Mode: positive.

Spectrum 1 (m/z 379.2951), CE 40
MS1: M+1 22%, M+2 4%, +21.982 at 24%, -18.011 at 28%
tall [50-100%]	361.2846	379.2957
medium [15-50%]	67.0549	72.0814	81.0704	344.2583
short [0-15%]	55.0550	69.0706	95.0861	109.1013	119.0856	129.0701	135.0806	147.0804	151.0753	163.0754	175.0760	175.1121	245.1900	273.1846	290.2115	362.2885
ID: Ion C22H39N2O3+, likely [M+H]+ of C22H38N2O3; structure open. RT 382 s.
Fragment ions: 379.2957 = C22H39N2O3+ precursor; 361.2846 = C22H37N2O2+ (H2O lost); 344.2583 = C22H34NO2+ (H2O + NH3 lost); 290.2115 = C18H28NO2+ (C4H11NO lost); 245.1900 = C17H25O+ (C5H14N2O2 lost); 175.1121 = C12H15O+; 175.0760 = C11H11O2+; 163.0754 = C10H11O2+; 151.0753 = C9H11O2+; 147.0804 = C10H11O+; 135.0806 = C9H11O+; 129.0701 = C10H9+; 119.0856 = C9H11+; 109.1013 = C8H13+; 95.0861 = C7H11+; 81.0704 = C6H9+; 72.0814 = C4H10N+; 69.0706 = C5H9+; 67.0549 = C5H7+; 55.0550 = C4H7+

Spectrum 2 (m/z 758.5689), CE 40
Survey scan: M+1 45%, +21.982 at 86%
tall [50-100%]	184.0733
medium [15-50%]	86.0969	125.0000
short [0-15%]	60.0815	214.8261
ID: PC 34:2, C42H80NO8P, [M+H]+; phosphatidylcholine by its class-specific fragments. RT 399 s.
Fragment ions: 184.0733 = C5H15NO4P+; 125.0000 = C2H6O4P+; 86.0969 = C5H12N+

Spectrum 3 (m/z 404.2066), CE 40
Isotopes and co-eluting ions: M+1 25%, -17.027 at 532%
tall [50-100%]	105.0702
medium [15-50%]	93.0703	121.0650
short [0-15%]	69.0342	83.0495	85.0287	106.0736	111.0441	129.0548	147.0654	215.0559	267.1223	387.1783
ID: Ion C22H30NO6+, likely [M+NH4]+ of C22H26O6; structure open. RT 392 s.
Fragment ions: 267.1223 = C14H19O5+ (C8H11NO lost); 215.0559 = C9H11O6+ (C13H19N lost); 147.0654 = C6H11O4+; 129.0548 = C6H9O3+; 121.0650 = C8H9O+; 111.0441 = C6H7O2+; 105.0702 = C8H9+; 93.0703 = C7H9+; 85.0287 = C4H5O2+; 69.0342 = C4H5O+
Possible structures for C22H26O6 [M+NH4]+ (probability): Cc1ccc(C2OC3COC(c4ccc(C)cc4)OC3C(C(O)CO)O2)cc1, p=47%; Cc1ccc(C2OCC(C(O)C(O)C3COC(c4ccc(C)cc4)O3)O2)cc1, p=9%; Cc1ccccc1C1OC2COC(c3ccccc3C)OC2C(C(O)CO)O1, p=4%; Cc1ccc(C2OCC(C3OC(c4ccc(C)cc4)OC3C(O)CO)O2)cc1, p=3%; none of these, p=37%

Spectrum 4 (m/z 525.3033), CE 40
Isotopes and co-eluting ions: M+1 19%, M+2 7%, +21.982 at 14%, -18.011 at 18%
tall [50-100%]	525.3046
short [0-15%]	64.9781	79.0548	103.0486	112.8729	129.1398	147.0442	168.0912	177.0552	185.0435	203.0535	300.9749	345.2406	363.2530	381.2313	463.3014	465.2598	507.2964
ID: Ion C26H46NaO9+, likely [M+Na]+ of C26H46O9; structure open. RT 393 s.
Fragment ions: 525.3046 = C26H46NaO9+ precursor; 507.2964 = C26H44NaO8+ (H2O lost); 345.2406 = C20H34NaO3+ (C6H12O6 lost); 203.0535 = C6H12NaO6+; 185.0435 = C6H10NaO5+; 177.0552 = C10H9O3+; 147.0442 = C9H7O2+; 79.0548 = C6H7+

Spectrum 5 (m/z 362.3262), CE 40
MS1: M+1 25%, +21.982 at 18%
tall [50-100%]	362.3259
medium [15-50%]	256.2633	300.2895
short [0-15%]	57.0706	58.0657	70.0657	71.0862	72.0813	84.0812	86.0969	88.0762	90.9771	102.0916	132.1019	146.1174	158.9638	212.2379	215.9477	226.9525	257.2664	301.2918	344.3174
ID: Composition C20H44NO4+; not identified further. Class: Organonitrogen compounds. RT 403 s.
Fragment ions: 362.3259 = C20H44NO4+ precursor; 344.3174 = C20H42NO3+ (H2O lost); 300.2895 = C18H38NO2+ (C2H6O2 lost); 256.2633 = C16H34NO+ (C4H10O3 lost); 212.2379 = C14H30N+ (C6H14O4 lost); 146.1174 = C7H16NO2+; 132.1019 = C6H14NO2+; 102.0916 = C5H12NO+; 88.0762 = C4H10NO+; 86.0969 = C5H12N+; 72.0813 = C4H10N+; 71.0862 = C5H11+; 70.0657 = C4H8N+; 57.0706 = C4H9+

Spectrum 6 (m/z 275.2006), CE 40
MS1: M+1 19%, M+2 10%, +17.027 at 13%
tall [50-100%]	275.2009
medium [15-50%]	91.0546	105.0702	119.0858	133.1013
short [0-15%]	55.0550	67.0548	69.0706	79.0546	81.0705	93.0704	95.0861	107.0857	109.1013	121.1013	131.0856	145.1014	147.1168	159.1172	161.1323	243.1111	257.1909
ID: Composition C18H27O2+; not identified further. Class: Fatty Acyls. RT 395 s.
Fragment ions: 275.2009 = C18H27O2+ precursor; 257.1909 = C18H25O+ (H2O lost); 161.1323 = C12H17+ (C6H10O2 lost); 159.1172 = C12H15+ (C6H12O2 lost); 147.1168 = C11H15+ (C7H12O2 lost); 145.1014 = C11H13+ (C7H14O2 lost); 133.1013 = C10H13+ (C8H14O2 lost); 131.0856 = C10H11+ (C8H16O2 lost); 121.1013 = C9H13+ (C9H14O2 lost); 119.0858 = C9H11+ (C9H16O2 lost); 109.1013 = C8H13+ (C10H14O2 lost); 107.0857 = C8H11+ (C10H16O2 lost); 105.0702 = C8H9+ (C10H18O2 lost); 95.0861 = C7H11+ (C11H16O2 lost); 93.0704 = C7H9+ (C11H18O2 lost); 91.0546 = C7H7+ (C11H20O2 lost); 81.0705 = C6H9+ (C12H18O2 lost); 79.0546 = C6H7+ (C12H20O2 lost); 69.0706 = C5H9+; 67.0548 = C5H7+; 55.0550 = C4H7+

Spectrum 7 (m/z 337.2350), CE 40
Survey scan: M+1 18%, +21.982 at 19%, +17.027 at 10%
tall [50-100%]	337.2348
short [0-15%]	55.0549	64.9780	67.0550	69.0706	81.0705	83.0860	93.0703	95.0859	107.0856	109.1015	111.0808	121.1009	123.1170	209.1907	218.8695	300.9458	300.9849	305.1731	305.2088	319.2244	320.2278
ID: Ion C18H34NaO4+, likely [M+Na]+ of C18H34O4; structure open. RT 396 s.
Fragment ions: 337.2348 = C18H34NaO4+ precursor; 319.2244 = C18H32NaO3+ (H2O lost); 305.2088 = C17H30NaO3+ (CH4O lost); 209.1907 = C14H25O+ (C4H9NaO3 lost); 123.1170 = C9H15+; 121.1009 = C9H13+; 111.0808 = C7H11O+; 109.1015 = C8H13+; 107.0856 = C8H11+; 95.0859 = C7H11+; 93.0703 = C7H9+; 83.0860 = C6H11+; 81.0705 = C6H9+; 69.0706 = C5H9+; 67.0550 = C5H7+; 55.0549 = C4H7+

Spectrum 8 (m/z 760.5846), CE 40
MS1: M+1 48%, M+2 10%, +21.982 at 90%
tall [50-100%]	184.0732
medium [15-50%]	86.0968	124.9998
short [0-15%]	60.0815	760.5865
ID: Level 3: PC 34:1 | C42H82NO8P | [M+H]+. Sum composition; the individual chains are not resolved. RT 399 s.
Fragment ions: 760.5865 = C42H83NO8P+ precursor; 184.0732 = C5H15NO4P+; 124.9998 = C2H6O4P+; 86.0968 = C5H12N+

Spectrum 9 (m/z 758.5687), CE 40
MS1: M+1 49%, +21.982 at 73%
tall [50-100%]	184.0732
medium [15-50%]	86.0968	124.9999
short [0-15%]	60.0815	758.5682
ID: [M+H]+ of PC 34:2, C42H80NO8P (rule-based lipid annotation). Sum composition; the individual chains are not resolved. RT 389 s.
Fragment ions: 758.5682 = C42H81NO8P+ precursor; 184.0732 = C5H15NO4P+; 124.9999 = C2H6O4P+; 86.0968 = C5H12N+; 60.0815 = C3H10N+

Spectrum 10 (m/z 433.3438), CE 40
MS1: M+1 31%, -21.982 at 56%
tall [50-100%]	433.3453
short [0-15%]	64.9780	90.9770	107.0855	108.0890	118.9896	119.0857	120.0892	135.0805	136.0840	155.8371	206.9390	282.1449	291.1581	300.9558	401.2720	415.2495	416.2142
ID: Ion C29H46NaO+, likely [M+Na]+ of C29H46O; structure open. Class: Steroids and steroid derivatives. This ion alone may not settle the call. RT 401 s.
Fragment ions: 433.3453 = C29H46NaO+ precursor; 135.0805 = C9H11O+; 119.0857 = C9H11+; 107.0855 = C8H11+

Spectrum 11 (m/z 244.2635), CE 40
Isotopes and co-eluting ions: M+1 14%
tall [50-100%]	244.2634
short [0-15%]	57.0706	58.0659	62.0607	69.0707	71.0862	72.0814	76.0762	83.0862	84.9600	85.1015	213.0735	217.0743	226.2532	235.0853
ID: Ion C15H34NO+, likely [M+H]+ of C15H33NO; structure open. RT 401 s.
Fragment ions: 244.2634 = C15H34NO+ precursor; 226.2532 = C15H32N+ (H2O lost); 85.1015 = C6H13+ (C9H21NO lost); 83.0862 = C6H11+ (C9H23NO lost); 76.0762 = C3H10NO+ (C12H24 lost); 72.0814 = C4H10N+ (C11H24O lost); 71.0862 = C5H11+ (C10H23NO lost); 69.0707 = C5H9+ (C10H25NO lost); 62.0607 = C2H8NO+ (C13H26 lost); 58.0659 = C3H8N+ (C12H26O lost); 57.0706 = C4H9+ (C11H25NO lost)

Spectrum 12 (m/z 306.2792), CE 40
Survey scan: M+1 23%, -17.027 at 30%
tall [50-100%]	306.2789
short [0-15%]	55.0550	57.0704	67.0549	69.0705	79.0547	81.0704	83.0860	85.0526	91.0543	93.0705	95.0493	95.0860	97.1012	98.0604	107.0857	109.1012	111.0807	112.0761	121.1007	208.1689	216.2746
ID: Ion C20H36NO+, likely [M+H]+ of C20H35NO; structure open. RT 392 s.
Fragment ions: 306.2789 = C20H36NO+ precursor; 121.1007 = C9H13+ (C11H23NO lost); 112.0761 = C6H10NO+ (C14H26 lost); 111.0807 = C7H11O+ (C13H25N lost); 109.1012 = C8H13+ (C12H23NO lost); 107.0857 = C8H11+ (C12H25NO lost); 98.0604 = C5H8NO+; 97.1012 = C7H13+; 95.0860 = C7H11+; 95.0493 = C6H7O+; 93.0705 = C7H9+; 91.0543 = C7H7+; 83.0860 = C6H11+; 81.0704 = C6H9+; 79.0547 = C6H7+; 69.0705 = C5H9+; 67.0549 = C5H7+; 57.0704 = C4H9+; 55.0550 = C4H7+
Possible structures for C20H35NO [M+H]+ (probability): 2-[(8Z,11Z)-heptadeca-8,11-dienyl]-4,5-dihydro-1,3-oxazole, CCCCCC=CCC=CCCCCCCCC1=NCCO1, p=30%; none of these, p=70%

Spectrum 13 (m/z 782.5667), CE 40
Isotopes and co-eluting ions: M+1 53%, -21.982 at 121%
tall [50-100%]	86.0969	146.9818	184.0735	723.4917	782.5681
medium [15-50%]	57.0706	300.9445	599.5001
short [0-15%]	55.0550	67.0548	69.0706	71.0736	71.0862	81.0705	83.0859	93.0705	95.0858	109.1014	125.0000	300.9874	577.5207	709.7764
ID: Tentative composition C42H82NNaO8P+. Class: Glycerophospholipids. RT 383 s.
Fragment ions: 782.5681 = C42H82NNaO8P+ precursor; 599.5001 = C37H68NaO4+ (C5H14NO4P lost); 146.9818 = C2H5NaO4P+; 109.1014 = C8H13+; 95.0858 = C7H11+; 93.0705 = C7H9+; 86.0969 = C5H12N+; 83.0859 = C6H11+; 81.0705 = C6H9+; 71.0862 = C5H11+; 69.0706 = C5H9+; 67.0548 = C5H7+; 57.0706 = C4H9+; 55.0550 = C4H7+

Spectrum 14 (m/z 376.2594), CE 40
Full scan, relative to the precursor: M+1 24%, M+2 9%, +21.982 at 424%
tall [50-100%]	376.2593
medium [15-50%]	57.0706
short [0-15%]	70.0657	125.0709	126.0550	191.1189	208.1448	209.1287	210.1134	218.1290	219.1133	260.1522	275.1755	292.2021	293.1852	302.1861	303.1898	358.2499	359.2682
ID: Composition C21H34N3O3+; not identified further. Class: Benzene and substituted derivatives. RT 393 s.
Fragment ions: 376.2593 = C21H34N3O3+ precursor; 358.2499 = C21H32N3O2+ (H2O lost); 302.1861 = C17H24N3O2+ (C4H10O lost); 292.2021 = C16H26N3O2+ (C5H8O lost); 275.1755 = C16H23N2O2+ (C5H11NO lost); 219.1133 = C12H15N2O2+ (C9H19NO lost); 218.1290 = C12H16N3O+ (C9H18O2 lost); 210.1134 = C11H16NO3+ (C10H18N2 lost); 209.1287 = C11H17N2O2+ (C10H17NO lost); 208.1448 = C11H18N3O+ (C10H16O2 lost); 191.1189 = C11H15N2O+ (C10H19NO2 lost); 126.0550 = C6H8NO2+; 125.0709 = C6H9N2O+; 70.0657 = C4H8N+; 57.0706 = C4H9+

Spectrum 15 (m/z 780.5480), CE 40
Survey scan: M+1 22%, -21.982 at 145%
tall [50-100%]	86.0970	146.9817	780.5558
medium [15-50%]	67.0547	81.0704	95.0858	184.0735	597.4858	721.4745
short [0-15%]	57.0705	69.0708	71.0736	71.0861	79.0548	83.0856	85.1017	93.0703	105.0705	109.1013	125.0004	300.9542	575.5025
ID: Ion C42H80NNaO8P+, likely [M+Na]+ of C42H80NO8P; structure open. Class: Glycerophospholipids. RT 384 s.
Fragment ions: 780.5558 = C42H80NNaO8P+ precursor; 146.9817 = C2H5NaO4P+; 109.1013 = C8H13+; 105.0705 = C8H9+; 95.0858 = C7H11+; 93.0703 = C7H9+; 86.0970 = C5H12N+; 85.1017 = C6H13+; 83.0856 = C6H11+; 81.0704 = C6H9+; 79.0548 = C6H7+; 71.0861 = C5H11+; 69.0708 = C5H9+; 67.0547 = C5H7+; 57.0705 = C4H9+

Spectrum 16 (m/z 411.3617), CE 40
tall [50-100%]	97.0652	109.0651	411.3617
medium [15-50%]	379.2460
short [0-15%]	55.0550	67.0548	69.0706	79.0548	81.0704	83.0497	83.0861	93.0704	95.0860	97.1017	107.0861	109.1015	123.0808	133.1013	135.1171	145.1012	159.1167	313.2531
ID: Ion C29H47O+, likely [M+H]+ of C29H46O; structure open. Class: Steroids and steroid derivatives. RT 394 s.
Fragment ions: 411.3617 = C29H47O+ precursor; 313.2531 = C22H33O+ (C7H14 lost); 159.1167 = C12H15+; 145.1012 = C11H13+; 135.1171 = C10H15+; 133.1013 = C10H13+; 123.0808 = C8H11O+; 109.1015 = C8H13+; 109.0651 = C7H9O+; 107.0861 = C8H11+; 97.1017 = C7H13+; 97.0652 = C6H9O+; 95.0860 = C7H11+; 93.0704 = C7H9+; 83.0861 = C6H11+; 83.0497 = C5H7O+; 81.0704 = C6H9+; 79.0548 = C6H7+; 69.0706 = C5H9+; 67.0548 = C5H7+; 55.0550 = C4H7+
Possible structures for C29H46O [M+H]+ (probability): Stigmasta-4,22-dien-3-one, CCC(C=CC(C)C1CCC2C3CCC4=CC(=O)CCC4(C)C3CCC12C)C(C)C, p=21%; C=C(CCC(C)C1CCC2C3CCC4=CC(=O)CCC4(C)C3CCC12C)C(C)CC, p=3%; none of these, p=76%

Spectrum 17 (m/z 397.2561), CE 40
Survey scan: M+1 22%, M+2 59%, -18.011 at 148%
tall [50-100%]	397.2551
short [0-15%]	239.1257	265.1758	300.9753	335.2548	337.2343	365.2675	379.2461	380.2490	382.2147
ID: Ion C20H38NaO6+, likely [M+Na]+ of C20H38O6; structure open. RT 392 s.
Fragment ions: 397.2551 = C20H38NaO6+ precursor; 379.2461 = C20H36NaO5+ (H2O lost); 337.2343 = C18H34NaO4+ (C2H4O2 lost); 239.1257 = C11H20NaO4+ (C9H18O2 lost)

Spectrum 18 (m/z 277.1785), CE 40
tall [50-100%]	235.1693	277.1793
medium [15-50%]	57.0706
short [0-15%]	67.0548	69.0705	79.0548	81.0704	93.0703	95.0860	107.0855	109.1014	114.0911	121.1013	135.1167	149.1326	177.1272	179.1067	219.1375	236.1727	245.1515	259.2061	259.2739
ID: Composition C17H25O3+; not identified further. RT 398 s.
Fragment ions: 277.1793 = C17H25O3+ precursor; 235.1693 = C15H23O2+ (C2H2O lost); 219.1375 = C14H19O2+ (C3H6O lost); 179.1067 = C11H15O2+ (C6H10O lost); 177.1272 = C12H17O+ (C5H8O2 lost); 149.1326 = C11H17+ (C6H8O3 lost); 135.1167 = C10H15+ (C7H10O3 lost); 121.1013 = C9H13+ (C8H12O3 lost); 109.1014 = C8H13+ (C9H12O3 lost); 107.0855 = C8H11+ (C9H14O3 lost); 95.0860 = C7H11+ (C10H14O3 lost); 93.0703 = C7H9+ (C10H16O3 lost); 81.0704 = C6H9+ (C11H16O3 lost); 79.0548 = C6H7+ (C11H18O3 lost); 69.0705 = C5H9+; 67.0548 = C5H7+; 57.0706 = C4H9+

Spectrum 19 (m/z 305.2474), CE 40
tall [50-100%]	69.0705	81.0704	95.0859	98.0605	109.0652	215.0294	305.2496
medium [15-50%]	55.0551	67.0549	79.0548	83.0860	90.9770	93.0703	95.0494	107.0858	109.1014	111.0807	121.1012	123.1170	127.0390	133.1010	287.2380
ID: Composition C20H33O2+; not identified further. RT 395 s.
Fragment ions: 305.2496 = C20H33O2+ precursor; 287.2380 = C20H31O+ (H2O lost); 133.1010 = C10H13+ (C10H20O2 lost); 123.1170 = C9H15+ (C11H18O2 lost); 121.1012 = C9H13+ (C11H20O2 lost); 111.0807 = C7H11O+ (C13H22O lost); 109.1014 = C8H13+ (C12H20O2 lost); 109.0652 = C7H9O+ (C13H24O lost); 107.0858 = C8H11+ (C12H22O2 lost); 95.0859 = C7H11+; 95.0494 = C6H7O+; 93.0703 = C7H9+; 83.0860 = C6H11+; 81.0704 = C6H9+; 79.0548 = C6H7+; 69.0705 = C5H9+; 67.0549 = C5H7+; 55.0551 = C4H7+

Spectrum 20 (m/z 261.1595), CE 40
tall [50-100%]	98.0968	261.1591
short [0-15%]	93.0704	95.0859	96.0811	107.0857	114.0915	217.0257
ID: Ion C15H21N2O2+, likely [M+H]+ of C15H20N2O2; structure open. RT 388 s.
Fragment ions: 261.1591 = C15H21N2O2+ precursor; 114.0915 = C6H12NO+ (C9H9NO lost); 98.0968 = C6H12N+ (C9H9NO2 lost)

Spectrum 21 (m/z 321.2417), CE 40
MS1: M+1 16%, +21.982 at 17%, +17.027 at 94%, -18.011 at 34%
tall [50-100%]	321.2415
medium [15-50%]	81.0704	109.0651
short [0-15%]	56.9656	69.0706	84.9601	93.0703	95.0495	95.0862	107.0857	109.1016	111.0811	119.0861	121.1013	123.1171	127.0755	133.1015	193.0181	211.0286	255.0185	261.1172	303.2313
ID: Composition C20H33O3+; not identified further. RT 401 s.
Fragment ions: 321.2415 = C20H33O3+ precursor; 303.2313 = C20H31O2+ (H2O lost); 133.1015 = C10H13+ (C10H20O3 lost); 127.0755 = C7H11O2+ (C13H22O lost); 123.1171 = C9H15+ (C11H18O3 lost); 121.1013 = C9H13+; 119.0861 = C9H11+; 111.0811 = C7H11O+; 109.1016 = C8H13+; 109.0651 = C7H9O+; 107.0857 = C8H11+; 95.0862 = C7H11+; 95.0495 = C6H7O+; 93.0703 = C7H9+; 81.0704 = C6H9+; 69.0706 = C5H9+

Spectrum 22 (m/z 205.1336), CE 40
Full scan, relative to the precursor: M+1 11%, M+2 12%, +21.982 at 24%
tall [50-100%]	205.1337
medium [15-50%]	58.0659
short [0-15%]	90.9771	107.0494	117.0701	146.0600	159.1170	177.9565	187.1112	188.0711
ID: Ion C12H17N2O+, likely [M+H]+ of C12H16N2O; structure open. RT 391 s.
Fragment ions: 205.1337 = C12H17N2O+ precursor; 146.0600 = C9H8NO+ (C3H9N lost); 58.0659 = C3H8N+ (C9H9NO lost)
Possible structures for C12H16N2O [M+H]+ (probability): N-Methylcytisine, CN1CC2CC(C1)c1cccc(=O)n1C2, p=16%; none of these, p=84%

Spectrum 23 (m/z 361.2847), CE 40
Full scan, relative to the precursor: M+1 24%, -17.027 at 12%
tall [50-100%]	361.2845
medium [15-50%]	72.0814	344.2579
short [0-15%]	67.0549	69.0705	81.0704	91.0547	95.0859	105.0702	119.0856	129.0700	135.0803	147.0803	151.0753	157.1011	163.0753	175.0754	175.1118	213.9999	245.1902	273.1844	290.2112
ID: Tentative composition C22H37N2O2+. RT 383 s.
Fragment ions: 361.2845 = C22H37N2O2+ precursor; 344.2579 = C22H34NO2+ (NH3 lost); 290.2112 = C18H28NO2+ (C4H9N lost); 273.1844 = C18H25O2+ (C4H12N2 lost); 245.1902 = C17H25O+ (C5H12N2O lost); 175.1118 = C12H15O+ (C10H22N2O lost); 175.0754 = C11H11O2+ (C11H26N2 lost); 163.0753 = C10H11O2+ (C12H26N2 lost); 157.1011 = C12H13+; 151.0753 = C9H11O2+; 147.0803 = C10H11O+; 135.0803 = C9H11O+; 129.0700 = C10H9+; 119.0856 = C9H11+; 105.0702 = C8H9+; 95.0859 = C7H11+; 91.0547 = C7H7+; 81.0704 = C6H9+; 72.0814 = C4H10N+; 69.0705 = C5H9+; 67.0549 = C5H7+

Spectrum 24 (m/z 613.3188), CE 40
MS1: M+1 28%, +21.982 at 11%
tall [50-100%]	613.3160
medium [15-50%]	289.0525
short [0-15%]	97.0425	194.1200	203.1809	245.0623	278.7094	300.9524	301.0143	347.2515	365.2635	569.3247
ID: Not annotated. RT 397 s.

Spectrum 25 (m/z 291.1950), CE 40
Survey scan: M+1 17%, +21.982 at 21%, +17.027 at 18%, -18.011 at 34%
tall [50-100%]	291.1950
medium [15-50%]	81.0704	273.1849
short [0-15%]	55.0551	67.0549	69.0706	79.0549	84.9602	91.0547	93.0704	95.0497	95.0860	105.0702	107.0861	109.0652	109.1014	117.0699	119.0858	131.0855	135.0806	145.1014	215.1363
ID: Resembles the [M+H-H2O]+ spectrum of FA 18:3;O2 (m/z 293.2111); the precursor differs by -H2. That gives C18H27O3+. Treat the relationship as a lead only. RT 393 s.
Fragment ions: 291.1950 = C18H27O3+ precursor; 273.1849 = C18H25O2+ (H2O lost); 145.1014 = C11H13+ (C7H14O3 lost); 135.0806 = C9H11O+ (C9H16O2 lost); 131.0855 = C10H11+ (C8H16O3 lost); 119.0858 = C9H11+ (C9H16O3 lost); 117.0699 = C9H9+ (C9H18O3 lost); 109.1014 = C8H13+ (C10H14O3 lost); 109.0652 = C7H9O+ (C11H18O2 lost); 107.0861 = C8H11+ (C10H16O3 lost); 105.0702 = C8H9+ (C10H18O3 lost); 95.0860 = C7H11+ (C11H16O3 lost); 95.0497 = C6H7O+ (C12H20O2 lost); 93.0704 = C7H9+ (C11H18O3 lost); 91.0547 = C7H7+; 81.0704 = C6H9+; 79.0549 = C6H7+; 69.0706 = C5H9+; 67.0549 = C5H7+; 55.0551 = C4H7+

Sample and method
Source: Triticum aestivum
Mass spectrometer: Thermo Q Exactive HF-X Orbitrap
This injection: strain: Zhengmai 7698; material: grain; extract: 80% methanol; method: positive polarity, C18; chromatography: Reversed phase; Thermo Hypersil GOLD C18 (100 x 2.1mm, 1.9um); cultivar: ZM7698
Data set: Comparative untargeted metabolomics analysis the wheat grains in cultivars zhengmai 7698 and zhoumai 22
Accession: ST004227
